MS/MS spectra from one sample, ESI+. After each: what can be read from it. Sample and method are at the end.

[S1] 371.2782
55.0545/38.8 = C4H7+
57.0701/68.3 = C4H9+
67.0543/57.7 = C5H7+
69.0700/58.0 = C5H9+
71.0855/32.5 = C5H11+
79.0543/21.8 = C6H7+
81.0698/100.0 = C6H9+
83.0854/65.5 = C6H11+
93.0698/31.4 = C7H9+
95.0855/96.4 = C7H11+
97.0649/18.0 = C6H9O+
97.1012/82.5 = C7H13+
99.0439/23.4 = C5H7O2+
99.0802/19.0 = C6H11O+
107.0855/54.0 = C8H11+
109.1012/77.1 = C8H13+
111.0804/18.5 = C7H11O+
111.1170/21.1 = C8H15+
119.0854/19.5
121.1010/39.3
123.1168/32.6 = C9H15+
125.0961/69.6
127.1116/37.7
133.1009/20.2
135.1166/32.6 = C10H15+
147.1168/24.8
153.0910/17.1 = C9H13O2+
153.1272/42.3 = C10H17O+
183.1379/39.5
189.1121/40.7
227.1273/22.8
251.2361/20.9
261.2212/18.9 = C18H29O+
279.2312/58.4 = C18H31O2+ (C3H8O3 lost)
353.2686/82.1 = C21H37O4+ (H2O lost)
371.2827/82.2 = C21H39O5+ precursor
Annotation: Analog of MG 18:1; mass difference +13.9793, +O -H2. (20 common, 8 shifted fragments) So [M+H]+ of C21H38O5. The link is tentative. RT 6.6 min.

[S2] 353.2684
55.0545/21.9 = C4H7+
57.0338/17.2 = C3H5O+
57.0701/40.6 = C4H9+
67.0543/44.7 = C5H7+
69.0699/36.8 = C5H9+
71.0855/68.5 = C5H11+
79.0542/15.0 = C6H7+
81.0699/81.8 = C6H9+
83.0854/25.8 = C6H11+
85.0647/17.5 = C5H9O+
93.0699/27.7 = C7H9+
95.0855/80.5 = C7H11+
97.1012/18.1 = C7H13+
99.0804/56.6 = C6H11O+
107.0856/35.0 = C8H11+
109.1011/59.7 = C8H13+
119.0854/15.9 = C9H11+
121.1011/29.9
123.0807/12.5 = C8H11O+
123.1169/27.5 = C9H15+
125.0958/17.5
133.1013/12.7 = C10H13+
135.1167/33.2 = C10H15+
137.1325/12.3 = C10H17+
141.1272/23.1 = C9H17O+
147.1165/23.6 = C11H15+
151.1117/12.9 = C10H15O+
153.1273/16.8 = C10H17O+
163.1484/12.3 = C12H19+
165.1277/12.6 = C11H17O+
169.1587/32.4 = C11H21O+
183.1379/70.7 = C11H19O2+
251.2371/38.5 = C17H31O+
261.2211/29.1 = C18H29O+ (C3H8O3 lost)
279.2315/39.7 = C18H31O2+ (C3H6O2 lost)
353.2697/100.0 = C21H37O4+ precursor
Annotation: Composition C21H37O4+; not identified further. RT 6.6 min.

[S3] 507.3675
55.0545/31.3 = C4H7+
57.0702/21.4 = C4H9+
67.0543/54.4 = C5H7+
69.0699/23.7 = C5H9+
71.0856/21.8 = C5H11+
79.0542/20.5 = C6H7+
81.0699/72.3 = C6H9+
83.0855/47.6 = C6H11+
85.1011/9.8 = C6H13+
89.0596/37.0
91.0542/11.3 = C7H7+
93.0699/27.1 = C7H9+
95.0855/69.8 = C7H11+
97.1011/89.6 = C7H13+
99.0803/9.3 = C6H11O+
105.0699/12.2 = C8H9+
107.0855/41.2 = C8H11+
109.1012/41.5 = C8H13+
111.0802/10.6 = C7H11O+
119.0855/16.0 = C9H11+
121.1012/19.4
123.1168/16.9 = C9H15+
125.0960/100.0
133.0860/17.8
133.1010/19.2 = C10H13+
135.0800/12.1 = C9H11O+
135.1167/13.6 = C10H15+
147.1168/11.4 = C11H15+
149.1325/12.0 = C11H17+
153.0910/10.3 = C9H13O2+
189.1119/62.2 = C9H17O4+
227.1276/33.8 = C12H19O4+
235.1307/10.3
245.1376/18.7 = C12H21O5+
263.2372/12.8 = C18H31O+
507.3706/77.9 = C30H51O6+ precursor
Annotation: Composition C30H51O6+; not identified further. RT 7.2 min.

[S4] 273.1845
107.0853/3.2
143.0855/7.3 = C11H11+
145.1006/3.7
157.1010/6.2 = C12H13+
171.1172/6.9 = C13H15+
185.1314/4.9 = C14H17+ (C4H8O2 lost)
213.1637/100.0 = C16H21+ (C2H4O2 lost)
214.1677/9.2
241.1575/3.9
254.2472/4.8
Annotation: Composition C18H25O2+; not identified further. RT 8.8 min.

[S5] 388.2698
55.0181/8.3 = C3H3O+
55.0546/20.7 = C4H7+
57.0703/10.7 = C4H9+
59.0494/92.3 = C3H7O+
67.0544/9.9 = C5H7+
69.0700/12.8 = C5H9+
71.0856/7.0 = C5H11+
79.0542/9.2 = C6H7+
81.0698/25.2 = C6H9+
83.0492/8.3 = C5H7O+
83.0856/17.3 = C6H11+
85.0647/8.9 = C5H9O+
91.0541/15.3 = C7H7+
93.0699/100.0 = C7H9+
95.0489/8.8 = C6H7O+
95.0856/18.0 = C7H11+
97.0648/10.9 = C6H9O+
97.1012/31.9 = C7H13+
99.0805/7.1 = C6H11O+
107.0855/21.7 = C8H11+
109.0648/7.4 = C7H9O+
109.1013/15.9 = C8H13+
111.0805/27.1 = C7H11O+
119.0854/7.3 = C9H11+
121.1012/9.7
123.0806/7.2 = C8H11O+
125.0961/40.1
127.1117/12.9 = C8H15O+
133.1012/7.5 = C10H13+
135.0806/8.0 = C9H11O+
189.1122/29.6 = C9H17O4+
201.1482/28.1 = C11H21O3+
227.1272/16.9 = C12H19O4+
233.0788/14.0
245.1379/16.5 = C12H21O5+
371.2455/11.0
Annotation: C20H38NO6+; most likely C20H34O6 as [M+NH4]+. No structure assigned. RT 6.1 min.

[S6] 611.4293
55.0546/14.2 = C4H7+
67.0542/16.0 = C5H7+
69.0700/24.1 = C5H9+
71.0856/13.9 = C5H11+
81.0699/33.2 = C6H9+
83.0854/26.0 = C6H11+
89.0596/14.4
93.0700/23.3 = C7H9+
95.0854/53.3 = C7H11+
97.1012/14.0 = C7H13+
105.0698/18.1 = C8H9+
107.0854/35.7 = C8H11+
109.1011/43.4 = C8H13+
119.0854/17.1 = C9H11+
121.1012/25.0
123.1167/23.3 = C9H15+
125.0961/17.8
127.1114/16.0 = C8H15O+
133.1009/20.6 = C10H13+
135.0804/15.8 = C9H11O+
135.1165/17.8 = C10H15+
137.1322/32.9 = C10H17+
147.1164/16.8 = C11H15+
155.1431/25.6 = C10H19O+
159.1162/18.9 = C12H15+
171.1161/15.3 = C13H15+
173.1316/14.9 = C13H17+
199.1481/20.1 = C15H19+
215.1431/25.5 = C15H19O+
229.1588/38.5 = C16H21O+
241.1583/19.3 = C17H21O+
283.2625/18.8 = C18H35O2+
419.3314/35.8 = C30H43O+
437.3413/52.0 = C30H45O2+
593.4268/16.7
611.4329/100.0 = C38H59O6+ precursor
Annotation: Composition C38H59O6+; not identified further. RT 7.7 min.

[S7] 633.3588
81.0699/7.6 = C6H9+
83.0854/8.7 = C6H11+
93.0698/6.4 = C7H9+
95.0492/4.7 = C6H7O+
95.0854/6.4 = C7H11+
97.1011/8.3 = C7H13+
99.0438/5.1 = C5H7O2+
107.0856/9.1 = C8H11+
109.1011/6.0 = C8H13+
111.0804/5.1 = C7H11O+
121.1011/5.2
123.0805/7.9 = C8H11O+
125.0960/22.0
133.1010/9.4 = C10H13+
137.0958/7.3 = C9H13O+
149.0959/5.4 = C10H13O+
151.0751/5.9 = C9H11O2+
151.1115/6.9 = C10H15O+
189.1119/17.3 = C9H17O4+
191.1050/6.2
213.1110/9.7 = C11H17O4+
215.1274/4.5 = C11H19O4+
227.1274/32.0 = C12H19O4+
245.1376/7.2 = C12H21O5+
249.1462/6.1
253.1430/5.0 = C14H21O4+
307.1530/6.0 = C17H23O5+
415.2335/6.6 = C21H35O8+
417.2220/5.2 = C19H33N2O8+
427.2371/5.4
445.2467/6.7
517.2681/4.8 = C28H39NO8+•
575.3163/4.8 = C27H47N2O11+ (C3H6O lost)
597.3277/4.5
615.3367/6.0
633.3593/100.0 = C30H53N2O12+ precursor
Annotation: Composition C30H53N2O12+; not identified further. Another ion of the same compound would help confirm this. RT 5.4 min.

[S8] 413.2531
55.0545/17.4 = C4H7+
59.0494/11.0 = C3H7O+
67.0543/23.7 = C5H7+
71.0492/12.0 = C4H7O+
79.0542/10.4 = C6H7+
81.0699/48.6 = C6H9+
83.0490/9.2 = C5H7O+
83.0855/32.3 = C6H11+
85.0648/8.4 = C5H9O+
93.0698/23.6 = C7H9+
95.0854/21.4 = C7H11+
97.0648/8.5 = C6H9O+
97.1012/56.9 = C7H13+
99.0440/18.8 = C5H7O2+
107.0855/26.5 = C8H11+
109.0648/10.7 = C7H9O+
109.1011/19.2 = C8H13+
111.0804/17.7 = C7H11O+
119.0855/8.4 = C9H11+
121.1011/10.5
123.0804/15.4 = C8H11O+
123.1167/65.7 = C9H15+
125.0960/77.6
133.1011/29.6 = C10H13+
135.0804/9.7 = C9H11O+
143.1067/8.7 = C8H15O2+
151.1116/14.3 = C10H15O+
153.0911/11.6 = C9H13O2+
163.1113/8.6 = C11H15O+
183.1375/9.9 = C11H19O2+
187.1327/33.3 = C10H19O3+
189.1120/54.1 = C9H17O4+
209.1171/32.2 = C12H17O3+
227.1277/44.1 = C12H19O4+
379.2478/17.9
413.2549/100.0 = C22H37O7+ precursor
Annotation: Tentative composition C22H37O7+. RT 5.3 min.

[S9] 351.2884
55.0546/4.2 = C4H7+
57.0702/25.8 = C4H9+
67.0543/19.5 = C5H7+
69.0699/14.5 = C5H9+
71.0855/24.6 = C5H11+
81.0698/34.4 = C6H9+
83.0490/3.6
83.0855/17.5 = C6H11+
85.1011/17.2 = C6H13+
93.0699/9.6 = C7H9+
95.0491/27.9 = C6H7O+
95.0854/37.8 = C7H11+
97.1012/16.6 = C7H13+
101.0597/7.1 = C5H9O2+
105.0699/6.6 = C8H9+
107.0857/13.7 = C8H11+
109.1012/28.5 = C8H13+
111.1170/6.7 = C8H15+
119.0856/8.5 = C9H11+
121.1008/16.7
123.0805/7.6 = C8H11O+
123.1167/15.0 = C9H15+
125.0962/7.3
133.1012/17.4 = C10H13+
135.1169/11.2 = C10H15+
137.1326/7.2 = C10H17+
145.1016/3.8
147.1160/12.2 = C11H15+
149.1327/7.9 = C11H17+
161.1320/9.5 = C12H17+
175.1479/9.0 = C13H19+
305.2849/8.5
333.2076/7.5
333.2782/100.0 = C22H37O2+ (H2O lost)
334.2820/20.1
335.2942/37.2
Annotation: Composition C22H39O3+; not identified further. RT 8.1 min.

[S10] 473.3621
69.0699/4.0 = C5H9+
81.0699/6.1 = C6H9+
93.0697/4.9 = C7H9+
95.0490/3.4
95.0855/7.9 = C7H11+
107.0855/60.8 = C8H11+
108.0886/3.1
109.1011/7.2 = C8H13+
121.1011/10.3
123.1168/5.7 = C9H15+
125.0960/3.6
133.1016/3.8
135.1169/4.3 = C10H15+
147.1170/3.4
149.0960/11.5 = C10H13O+
159.1164/3.0
163.1111/3.1
167.1066/100.0 = C10H15O2+
168.1098/7.0
437.3440/5.2
455.3554/6.4
473.3587/16.4 = C30H49O4+ precursor
Annotation: Composition C30H49O4+; not identified further. RT 7.6 min.

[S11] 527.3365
57.0701/7.0 = C4H9+
67.0543/5.9 = C5H7+
69.0700/6.5 = C5H9+
71.0856/6.3 = C5H11+
81.0698/16.0 = C6H9+
83.0855/7.6 = C6H11+
93.0699/6.6 = C7H9+
95.0855/13.7 = C7H11+
97.1011/7.7 = C7H13+
99.0440/5.8 = C5H7O2+
105.0699/5.1 = C8H9+
107.0856/9.5 = C8H11+
109.1010/12.0 = C8H13+
119.0856/7.4 = C9H11+
121.1011/9.7
123.0802/5.9 = C8H11O+
125.0962/7.0
133.1010/9.0 = C10H13+
135.1169/6.5 = C10H15+
147.1165/8.7 = C11H15+
159.0804/7.2 = C11H11O+
159.1165/6.3 = C12H15+
161.0962/7.2 = C11H13O+
161.1326/4.8 = C12H17+
169.1007/6.8 = C13H13+
171.1171/6.9 = C13H15+
187.1114/14.7 = C13H15O+
191.1068/6.4 = C12H15O2+
203.1793/10.6 = C15H23+
209.1172/8.2 = C12H17O3+
215.1078/7.5
229.1221/7.9 = C15H17O2+
246.1242/7.0 = C15H18O3+•
247.1326/45.4 = C15H19O3+
509.3244/6.8 = C32H45O5+ (H2O lost)
527.3352/100.0 = C32H47O6+ precursor
Annotation: Tentative composition C32H47O6+. RT 7.8 min.

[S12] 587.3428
55.0545/14.6 = C4H7+
59.0494/26.5 = C3H7O+
67.0543/18.8 = C5H7+
71.0492/12.4 = C4H7O+
81.0699/28.2 = C6H9+
83.0490/14.1 = C5H7O+
83.0855/30.9 = C6H11+
93.0697/24.9 = C7H9+
95.0855/25.4 = C7H11+
97.1012/36.9 = C7H13+
99.0440/13.4 = C5H7O2+
107.0854/32.4 = C8H11+
109.0648/11.6 = C7H9O+
109.1012/27.5 = C8H13+
111.0803/19.7 = C7H11O+
121.1011/15.6
123.0803/19.6 = C8H11O+
123.1168/17.6 = C9H15+
125.0960/70.4
133.1013/19.5 = C10H13+
135.0805/13.1 = C9H11O+
143.1068/13.3 = C8H15O2+
149.0962/12.7 = C10H13O+
151.1118/12.7 = C10H15O+
153.0911/12.8 = C9H13O2+
175.0964/15.6 = C8H15O4+
189.1120/61.8 = C9H17O4+
213.1117/32.3 = C11H17O4+
227.1275/100.0 = C12H19O4+
245.1379/14.6 = C12H21O5+
381.2387/18.8
383.2060/17.2 = C20H31O7+
399.2398/38.0
401.2195/21.6
413.2545/17.4
569.3270/36.9
Annotation: Composition C30H51O11+; not identified further. Another ion of the same compound would help confirm this. RT 6.0 min.

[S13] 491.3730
57.0701/30.3 = C4H9+
67.0543/59.8 = C5H7+
69.0699/38.8 = C5H9+
71.0854/31.6 = C5H11+
81.0699/81.2 = C6H9+
83.0855/39.0 = C6H11+
93.0696/37.3 = C7H9+
95.0854/96.2 = C7H11+
97.0646/33.7 = C6H9O+
105.0697/27.8 = C8H9+
107.0854/77.2 = C8H11+
109.0646/27.8 = C7H9O+
109.1011/100.0 = C8H13+
111.0804/27.1 = C7H11O+
119.0855/40.6 = C9H11+
121.1009/65.3
123.1165/27.3 = C9H15+
125.0961/50.0
127.1115/28.6 = C8H15O+
133.1010/47.0 = C10H13+
135.1170/41.9 = C10H15+
145.1009/28.3 = C11H13+
147.1163/35.8 = C11H15+
149.0959/32.3 = C10H13O+
149.1323/37.5 = C11H17+
151.1112/28.8 = C10H15O+
159.1166/30.2 = C12H15+
163.1112/34.2 = C11H15O+
167.1061/27.2 = C10H15O2+
183.1013/32.0 = C10H15O3+
209.1173/47.8 = C12H17O3+
347.2939/35.0 = C23H39O2+
437.3401/27.8 = C30H45O2+ (3 H2O lost)
451.2685/74.7
455.3565/38.9
473.3622/42.1 = C30H49O4+ (H2O lost)
Annotation: Composition C30H51O5+; not identified further. RT 7.8 min.

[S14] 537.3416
55.0546/14.1 = C4H7+
67.0543/16.5 = C5H7+
69.0698/10.5 = C5H9+
71.0855/13.4 = C5H11+
79.0543/8.9 = C6H7+
81.0699/19.9 = C6H9+
83.0855/18.1 = C6H11+
93.0699/14.6 = C7H9+
95.0490/8.1 = C6H7O+
95.0855/15.0 = C7H11+
97.0647/10.1 = C6H9O+
97.1011/39.6 = C7H13+
99.0805/14.3 = C6H11O+
107.0854/21.0 = C8H11+
109.1012/15.2 = C8H13+
111.0805/7.5 = C7H11O+
119.0852/7.7 = C9H11+
121.1008/9.2
123.0802/7.7 = C8H11O+
125.0960/56.6
133.1011/8.1 = C10H13+
135.0805/9.6 = C9H11O+
149.0961/8.3 = C10H13O+
151.1116/17.2 = C10H15O+
153.0910/7.0 = C9H13O2+
163.1115/11.0 = C11H15O+
165.1275/7.8 = C11H17O+
177.1273/12.6 = C12H17O+
189.1122/38.2 = C9H17O4+
227.1273/40.8 = C12H19O4+
245.1380/27.4 = C12H21O5+
275.2003/53.5 = C18H27O2+
293.2106/57.2 = C18H29O3+
349.2365/21.1 = C21H33O4+
519.3296/17.9
537.3433/100.0 = C30H49O8+ precursor
Annotation: Level 4: C30H48O8 | [M+H]+. RT 6.7 min.

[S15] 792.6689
55.0544/3.4
57.0702/9.1 = C4H9+
59.0495/12.1 = C3H7O+
67.0543/34.7 = C5H7+
69.0700/11.2 = C5H9+
81.0699/17.0 = C6H9+
83.0856/15.3 = C6H11+
85.0761/3.6
95.0855/17.9 = C7H11+
97.1015/10.2 = C7H13+
107.0856/3.9
109.1012/43.7 = C8H13+
121.1011/11.1
135.1170/8.4 = C10H15+
173.1171/16.9 = C9H17O3+
265.2533/9.7 = C18H33O+
493.3883/100.0 = C30H53O5+
494.3896/21.0
603.5343/27.4 = C39H71O4+
604.5326/3.6
Annotation: Tentative composition C48H90NO7+. RT 9.9 min.

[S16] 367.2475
55.0545/13.4 = C4H7+
67.0543/14.9 = C5H7+
69.0700/13.6 = C5H9+
71.0855/37.8 = C5H11+
81.0699/23.4 = C6H9+
93.0698/21.8 = C7H9+
95.0491/16.0 = C6H7O+
95.0853/27.4 = C7H11+
97.0648/11.5 = C6H9O+
97.1012/11.6 = C7H13+
99.0441/21.1 = C5H7O2+
99.0804/34.3 = C6H11O+
107.0855/24.4 = C8H11+
109.0647/11.4 = C7H9O+
109.1011/18.0 = C8H13+
111.0804/10.2 = C7H11O+
119.0857/14.3 = C9H11+
121.1011/17.6
123.0805/15.9 = C8H11O+
125.0959/23.0
131.0853/10.7 = C10H11+
133.1013/16.3 = C10H13+
135.0801/10.7 = C9H11O+
135.1166/12.0 = C10H15+
137.0964/12.2 = C9H13O+
139.1114/20.8 = C9H15O+
149.0957/12.7 = C10H13O+
151.1116/47.6 = C10H15O+
159.1169/11.1 = C12H15+
163.1115/13.8 = C11H15O+
177.1272/29.6 = C12H17O+
275.2002/71.7 = C18H27O2+ (C3H8O3 lost)
293.2107/100.0 = C18H29O3+ (C3H6O2 lost)
294.2149/11.3
349.2369/11.5 = C21H33O4+ (H2O lost)
367.2474/67.6 = C21H35O5+ precursor
Annotation: Tentative composition C21H35O5+. RT 5.9 min.

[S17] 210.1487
55.0182/3.4 = C3H3O+
71.0491/3.6 = C4H7O+
81.0698/3.6 = C6H9+
85.0647/2.8 = C5H9O+
93.0698/4.3 = C7H9+
94.0651/9.6 = C6H8N+
95.0491/2.9 = C6H7O+
95.0854/5.7 = C7H11+
99.0440/9.7 = C5H7O2+
99.0803/2.8 = C6H11O+
105.0335/11.2 = C7H5O+
107.0854/4.6 = C8H11+
108.0808/4.5 = C7H10N+
109.0647/3.1 = C7H9O+
109.1011/4.0 = C8H13+
119.0854/2.5 = C9H11+ (C3H9NO2 lost)
121.1011/3.5
123.0803/6.1 = C8H11O+ (C4H9NO lost)
125.0959/2.9
133.1011/7.1 = C10H13+ (C2H7NO2 lost)
135.0802/3.0 = C9H11O+ (C3H9NO lost)
135.1169/4.5 = C10H15+ (C2H5NO2 lost)
140.0705/9.6 = C7H10NO2+ (C5H10 lost)
141.0545/2.8
149.0596/25.2
151.0754/3.0 = C9H11O2+ (C3H9N lost)
151.1117/5.8 = C10H15O+ (C2H5NO lost)
153.0908/6.6 = C9H13O2+ (C3H7N lost)
153.1271/2.8 = C10H17O+ (C2H3NO lost)
164.1432/36.0 = C11H18N+ (CH2O2 lost)
165.1469/2.3
169.0494/7.9
170.0962/6.4
177.0545/3.1
193.1224/3.7 = C12H17O2+ (NH3 lost)
210.1486/100.0 = C12H20NO2+ precursor
Annotation: C12H20NO2+; most likely C12H19NO2 as [M+H]+. No structure assigned. RT 5.6 min.

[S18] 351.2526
55.0546/13.8 = C4H7+
57.0338/11.4 = C3H5O+
67.0543/28.8 = C5H7+
69.0699/17.0 = C5H9+
71.0856/80.0 = C5H11+
79.0542/20.6 = C6H7+
81.0699/43.4 = C6H9+
83.0854/17.5 = C6H11+
91.0542/19.0 = C7H7+
93.0699/45.8 = C7H9+
95.0855/44.8 = C7H11+
97.0647/13.7 = C6H9O+
97.1011/11.3 = C7H13+
99.0805/77.7 = C6H11O+
105.0701/22.2 = C8H9+
107.0855/39.2 = C8H11+
109.0648/11.8 = C7H9O+
109.1012/21.7 = C8H13+
119.0856/22.4 = C9H11+
121.1011/31.9
125.0958/13.2
133.1012/21.6 = C10H13+
135.1169/44.9 = C10H15+
147.1166/16.5 = C11H15+
149.1325/17.8 = C11H17+
151.1117/42.0 = C10H15O+
159.1169/12.1 = C12H15+
161.1324/24.9 = C12H17+
163.1117/19.4 = C11H15O+
167.1064/11.4 = C10H15O2+
179.1430/100.0 = C12H19O+
277.2161/61.3 = C18H29O2+ (C3H6O2 lost)
292.2274/29.8
293.2112/18.8 = C18H29O3+ (C3H6O lost)
333.2061/16.7
351.2532/79.1 = C21H35O4+ precursor
Annotation: Composition C21H35O4+; not identified further. RT 6.2 min.

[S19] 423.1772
57.0701/5.5 = C4H9+
67.0543/4.4 = C5H7+
69.0700/5.3 = C5H9+
71.0855/4.8 = C5H11+
81.0699/8.8 = C6H9+
83.0854/3.2 = C6H11+
85.0648/1.8 = C5H9O+
85.1010/2.5 = C6H13+
89.0596/5.5
93.0698/3.5 = C7H9+
95.0856/7.7 = C7H11+
97.0648/5.2 = C6H9O+
97.1012/2.3 = C7H13+
99.0803/1.8 = C6H11O+
105.0698/1.8 = C8H9+
107.0854/3.4 = C8H11+
109.0647/4.5 = C7H9O+
109.1012/5.9 = C8H13+
119.0855/2.1 = C9H11+
121.1010/3.8
123.1167/2.7 = C9H15+
125.0597/5.7 = C7H9O2+
125.0961/1.8
133.0860/3.0
133.1010/2.9 = C10H13+
135.1167/3.2 = C10H15+
143.0705/2.9 = C7H11O3+
147.1168/2.2 = C11H15+
149.1323/2.1 = C11H17+
161.1322/2.3 = C12H17+
245.2263/1.8
263.2371/2.1
279.2329/2.4
301.1407/15.9 = C16H22NaO4+
302.1446/1.8
423.1776/100.0 = C23H28NaO6+ precursor
Annotation: C23H28NaO6+; most likely C23H28O6 as [M+Na]+. No structure assigned. RT 7.2 min.

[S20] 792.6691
55.0545/6.3 = C4H7+
57.0702/4.4 = C4H9+
59.0494/11.7 = C3H7O+
67.0543/28.3 = C5H7+
69.0700/11.5 = C5H9+
81.0698/14.2 = C6H9+
83.0855/12.6 = C6H11+
85.0759/7.8
95.0854/17.8 = C7H11+
97.1012/9.2 = C7H13+
109.1011/41.0 = C8H13+
111.1166/4.6 = C8H15+
121.1011/7.1
135.1167/7.8 = C10H15+
173.1170/12.5 = C9H17O3+
265.2524/7.5 = C18H33O+
493.3883/100.0 = C30H53O5+
494.3926/19.0
603.5328/32.0 = C39H71O4+
604.5366/8.6
Annotation: Tentative composition C48H90NO7+. RT 10.3 min.

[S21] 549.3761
57.0701/1.2 = C4H9+
59.0495/4.3 = C3H7O+
67.0545/3.3 = C5H7+
69.0701/2.4 = C5H9+
71.0492/1.0 = C4H7O+
79.0543/2.2 = C6H7+
81.0698/5.7 = C6H9+
83.0495/1.1 = C5H7O+
93.0702/2.6 = C7H9+
95.0494/2.4 = C6H7O+
95.0855/6.7 = C7H11+
97.1014/1.3 = C7H13+
99.0442/1.2 = C5H7O2+
107.0859/3.3 = C8H11+
109.1014/3.9 = C8H13+
111.0808/1.0 = C7H11O+
119.0858/2.8 = C9H11+
121.1014/2.7
123.0807/0.9 = C8H11O+
125.0964/2.3
133.1015/3.8 = C10H13+
135.0810/1.2 = C9H11O+
137.0961/0.9 = C9H13O+
145.1017/1.0 = C11H13+
147.1172/1.4 = C11H15+
149.0961/1.3 = C10H13O+
151.1111/1.9 = C10H15O+
161.0969/2.2 = C11H13O+
165.0919/1.0
223.1315/2.8
235.1319/1.0 = C14H19O3+
249.1106/1.2
270.2811/1.0
321.2405/1.2
531.3620/1.2
549.3785/100.0 = C32H53O7+ precursor
Annotation: The ion is best explained as C32H53O7+. RT 7.8 min.

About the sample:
Source given for the study: built environment
MS platform: Q Exactive
Preparation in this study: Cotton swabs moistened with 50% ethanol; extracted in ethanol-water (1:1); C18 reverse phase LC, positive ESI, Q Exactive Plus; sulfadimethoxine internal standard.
Method: C18 positive ESI Q Exactive Plus
Extract: 50% ethanol
Dataset: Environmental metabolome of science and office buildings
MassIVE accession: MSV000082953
